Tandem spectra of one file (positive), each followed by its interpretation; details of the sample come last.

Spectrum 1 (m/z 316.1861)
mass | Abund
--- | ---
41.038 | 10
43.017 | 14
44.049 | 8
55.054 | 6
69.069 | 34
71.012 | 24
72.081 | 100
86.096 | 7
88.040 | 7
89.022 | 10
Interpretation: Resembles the [M+H]+ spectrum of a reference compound (CC(C)CCNC(=O)C(CC(C)C)NC(=O)C1OC1C(=O)O, m/z 315.1914); the precursor differs by +N -CH. Formula C14H25N3O5, [M+H]+. The link is tentative. Observed at 2.6 min.
Peak formulas, by exact mass: m/z 41.038 C3H5+; m/z 43.017 C2H3O+; m/z 44.049 C2H6N+; m/z 69.069 C5H9+; m/z 71.012 C3H3O2+; m/z 72.081 C4H10N+; m/z 86.096 C5H12N+; m/z 88.040 C3H6NO2+; m/z 89.022 C3H5O3+

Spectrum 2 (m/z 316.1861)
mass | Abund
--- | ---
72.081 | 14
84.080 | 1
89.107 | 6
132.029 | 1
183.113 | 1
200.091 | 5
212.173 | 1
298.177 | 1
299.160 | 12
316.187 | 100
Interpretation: Ion C14H26N3O5+, likely [M+H]+ of C14H25N3O5; structure open. Class: Carboxylic acids and derivatives. (p = 0.97). Observed at 2.6 min.
Candidates for C14H25N3O5 [M+H]+, with the chance of each: CC(C)CC(NC(=O)C1OC1C(=O)O)C(=O)NCCCCN (37%); CCC(C)C(NC(=O)C1OC1C(=O)O)C(=O)NCCCCN (11%); none of these (52%)
Peak formulas, by exact mass: m/z 72.081 C4H10N+; m/z 84.080 C5H10N+; m/z 89.107 C4H13N2+; m/z 132.029 C4H6NO4+; m/z 183.113 C9H15N2O2+; m/z 200.091 C9H14NO4+; m/z 298.177 C14H24N3O4+ loss of H2O; m/z 299.160 C14H23N2O5+ loss of NH3; m/z 316.187 C14H26N3O5+ precursor

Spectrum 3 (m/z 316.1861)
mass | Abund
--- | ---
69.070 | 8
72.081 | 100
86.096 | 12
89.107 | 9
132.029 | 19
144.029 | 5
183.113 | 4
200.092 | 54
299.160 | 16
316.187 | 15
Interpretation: Ion C14H26N3O5+, likely [M+H]+ of C14H25N3O5; structure open. Class: Carboxylic acids and derivatives. (p = 1.00). Observed at 2.6 min.
Candidates for C14H25N3O5 [M+H]+, with the chance of each: CC(C)CC(NC(=O)C1OC1C(=O)O)C(=O)NCCCCN (37%); CCC(C)C(NC(=O)C1OC1C(=O)O)C(=O)NCCCCN (11%); none of these (52%)
Peak formulas, by exact mass: m/z 69.070 C5H9+; m/z 72.081 C4H10N+; m/z 86.096 C5H12N+; m/z 89.107 C4H13N2+; m/z 132.029 C4H6NO4+; m/z 144.029 C5H6NO4+; m/z 200.092 C9H14NO4+; m/z 299.160 C14H23N2O5+ loss of NH3; m/z 316.187 C14H26N3O5+ precursor

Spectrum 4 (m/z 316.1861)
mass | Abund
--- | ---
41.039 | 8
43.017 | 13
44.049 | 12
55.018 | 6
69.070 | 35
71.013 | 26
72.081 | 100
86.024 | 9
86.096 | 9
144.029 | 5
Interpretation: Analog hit: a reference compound | CC(C)CCNC(=O)C(CC(C)C)NC(=O)C1OC1C(=O)O | [M+H]+ | delta +0.9952 | +N -CH. Likely C14H25N3O5, observed as [M+H]+. The link is tentative. Observed at 2.7 min.
Peak formulas, by exact mass: m/z 41.039 C3H5+; m/z 43.017 C2H3O+; m/z 44.049 C2H6N+; m/z 55.018 C3H3O+; m/z 69.070 C5H9+; m/z 71.013 C3H3O2+; m/z 72.081 C4H10N+; m/z 86.024 C3H4NO2+; m/z 86.096 C5H12N+; m/z 144.029 C5H6NO4+

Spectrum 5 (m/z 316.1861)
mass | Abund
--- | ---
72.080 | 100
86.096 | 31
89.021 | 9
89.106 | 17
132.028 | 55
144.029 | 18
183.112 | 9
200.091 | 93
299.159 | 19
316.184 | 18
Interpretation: Ion C14H26N3O5+, likely [M+H]+ of C14H25N3O5; structure open. Class: Carboxylic acids and derivatives. (p = 0.98). Observed at 2.7 min.
Candidates for C14H25N3O5 [M+H]+, with the chance of each: CC(C)CC(NC(=O)C1OC1C(=O)O)C(=O)NCCCCN (37%); CCC(C)C(NC(=O)C1OC1C(=O)O)C(=O)NCCCCN (11%); none of these (52%)
Peak formulas, by exact mass: m/z 72.080 C4H10N+; m/z 86.096 C5H12N+; m/z 144.029 C5H6NO4+; m/z 183.112 C9H15N2O2+; m/z 200.091 C9H14NO4+; m/z 299.159 C14H23N2O5+ loss of NH3; m/z 316.184 C14H26N3O5+ precursor

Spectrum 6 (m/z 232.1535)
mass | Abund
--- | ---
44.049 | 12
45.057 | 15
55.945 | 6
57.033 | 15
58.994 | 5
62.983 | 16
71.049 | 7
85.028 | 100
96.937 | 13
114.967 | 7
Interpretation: Ion formula C11H22NO4+; adduct and structure open. (p = 1.00). Observed at 2.7 min.
Peak formulas, by exact mass: m/z 44.049 C2H6N+; m/z 57.033 C3H5O+; m/z 71.049 C4H7O+; m/z 85.028 C4H5O2+

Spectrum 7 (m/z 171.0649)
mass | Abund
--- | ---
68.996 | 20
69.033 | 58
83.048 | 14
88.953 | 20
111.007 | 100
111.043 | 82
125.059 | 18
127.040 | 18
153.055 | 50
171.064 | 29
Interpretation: Ion C8H11O4+, likely [M+H]+ of C8H10O4; structure open. (p = 0.97). Observed at 2.7 min.
Candidates for C8H10O4 [M+H]+, with the chance of each: 4-hydroxy-6-(2-hydroxypropyl)pyran-2-one, CC(O)Cc1cc(O)cc(=O)o1 (in silico) (17%); 3-acetyl-6-methyloxane-2,4-dione, CC(=O)C1C(=O)CC(C)OC1=O (5%); none of these (78%)
Peak formulas, by exact mass: m/z 68.996 C3HO2+; m/z 69.033 C4H5O+; m/z 83.048 C5H7O+ loss of C3H4O3; m/z 111.007 C5H3O3+ loss of C3H8O; m/z 111.043 C6H7O2+ loss of C2H4O2; m/z 125.059 C7H9O2+ loss of CH2O2; m/z 153.055 C8H9O3+ loss of H2O; m/z 171.064 C8H11O4+ precursor

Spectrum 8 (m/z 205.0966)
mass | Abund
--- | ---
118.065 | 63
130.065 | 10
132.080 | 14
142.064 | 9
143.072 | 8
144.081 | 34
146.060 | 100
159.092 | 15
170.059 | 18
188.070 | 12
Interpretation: [M+H]+ of Tryptophan (C11H12N2O2); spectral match. C(=O)(O)C(N)Cc1c[nH]c2ccccc12. Belongs to Organoheterocyclic compounds / Indoles and derivatives. Observed at 2.8 min.
Peak formulas, by exact mass: m/z 118.065 C8H8N+ (piece *c1c[nH]c2ccccc12); m/z 130.065 C9H8N+ indolylmethyl (quinolinium); m/z 132.080 C9H10N+ (piece *Cc1c[nH]c2ccccc12); m/z 142.064 C10H8N+ loss of CH5NO2; m/z 144.081 C10H10N+ loss of CH3NO2; m/z 146.060 C9H8NO+ loss of C2H5NO; m/z 159.092 C10H11N2+ tryptophan immonium; m/z 170.059 C11H8NO+ loss of H2O + NH3; m/z 188.070 C11H10NO2+ loss of NH3

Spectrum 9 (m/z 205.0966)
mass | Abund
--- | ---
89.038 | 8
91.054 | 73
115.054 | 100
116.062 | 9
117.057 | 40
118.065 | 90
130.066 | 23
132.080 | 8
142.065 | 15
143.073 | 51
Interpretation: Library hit: Tryptophan; C11H12N2O2; [M+H]+; c1ccc2[nH]cc(CC(N)C(=O)O)c2c1. Compound class: Indoles and derivatives. Observed at 2.8 min.
Peak formulas, by exact mass: m/z 89.038 C7H5+; m/z 91.054 C7H7+; m/z 115.054 C9H7+ loss of C2H6N2O2; m/z 117.057 C8H7N+•; m/z 118.065 C8H8N+ (piece *c1c[nH]c2ccccc12); m/z 130.066 C9H8N+ indolylmethyl (quinolinium); m/z 132.080 C9H10N+ (piece *Cc1c[nH]c2ccccc12); m/z 142.065 C10H8N+ loss of CH5NO2; m/z 143.073 C10H9N+•

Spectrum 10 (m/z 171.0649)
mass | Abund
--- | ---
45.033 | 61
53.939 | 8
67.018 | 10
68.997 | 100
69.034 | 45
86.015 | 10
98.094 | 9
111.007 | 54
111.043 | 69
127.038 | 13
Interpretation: Ion C8H11O4+, likely [M+H]+ of C8H10O4; structure open. (p = 0.96). Observed at 2.8 min.
Candidates for C8H10O4 [M+H]+, with the chance of each: 4-hydroxy-6-(2-hydroxypropyl)pyran-2-one, CC(O)Cc1cc(O)cc(=O)o1 (in silico) (14%); CC(=O)C1C(O)=CC(=O)OC1C (in silico) (3%); none of these (83%)
Peak formulas, by exact mass: m/z 45.033 C2H5O+; m/z 67.018 C4H3O+; m/z 68.997 C3HO2+; m/z 69.034 C4H5O+; m/z 111.007 C5H3O3+ loss of C3H8O; m/z 111.043 C6H7O2+ loss of C2H4O2; m/z 127.038 C6H7O3+ loss of C2H4O

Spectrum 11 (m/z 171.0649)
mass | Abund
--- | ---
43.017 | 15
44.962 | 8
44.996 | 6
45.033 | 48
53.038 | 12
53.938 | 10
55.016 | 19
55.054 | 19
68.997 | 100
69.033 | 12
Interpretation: Ion C8H11O4+, likely [M+H]+ of C8H10O4; structure open. (p = 0.92). Observed at 2.8 min.
Peak formulas, by exact mass: m/z 44.996 CHO2+; m/z 45.033 C2H5O+; m/z 53.038 C4H5+; m/z 55.054 C4H7+; m/z 68.997 C3HO2+; m/z 69.033 C4H5O+

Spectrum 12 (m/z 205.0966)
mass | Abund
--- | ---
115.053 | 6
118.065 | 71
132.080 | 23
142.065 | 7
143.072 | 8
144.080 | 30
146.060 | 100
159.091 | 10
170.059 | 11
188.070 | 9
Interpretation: Putatively Tryptophan (C11H12N2O2, [M+H]+): O=C(O)C(N)Cc1c[nH]c2ccccc12. Belongs to Indoles and derivatives. Observed at 2.8 min.
Peak formulas, by exact mass: m/z 115.053 C9H7+ loss of C2H6N2O2; m/z 118.065 C8H8N+ (piece *c1c[nH]c2ccccc12); m/z 132.080 C9H10N+ (piece *Cc1c[nH]c2ccccc12); m/z 142.065 C10H8N+ loss of CH5NO2; m/z 144.080 C10H10N+ loss of CH3NO2; m/z 146.060 C9H8NO+ loss of C2H5NO; m/z 159.091 C10H11N2+ tryptophan immonium; m/z 170.059 C11H8NO+ loss of H2O + NH3; m/z 188.070 C11H10NO2+ loss of NH3

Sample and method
Source: Aspergillus section Flavi
Mass spectrometer: Agilent Quadrupole Time-of-Flight LC/MS
Preparation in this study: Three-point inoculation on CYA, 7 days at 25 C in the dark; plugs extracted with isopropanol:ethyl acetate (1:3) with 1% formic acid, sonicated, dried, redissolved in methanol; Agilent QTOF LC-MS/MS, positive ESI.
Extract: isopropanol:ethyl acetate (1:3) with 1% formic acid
Time: 7 days
Medium: Czapek yeast agar (CYA)
Material: agar culture plugs
Study: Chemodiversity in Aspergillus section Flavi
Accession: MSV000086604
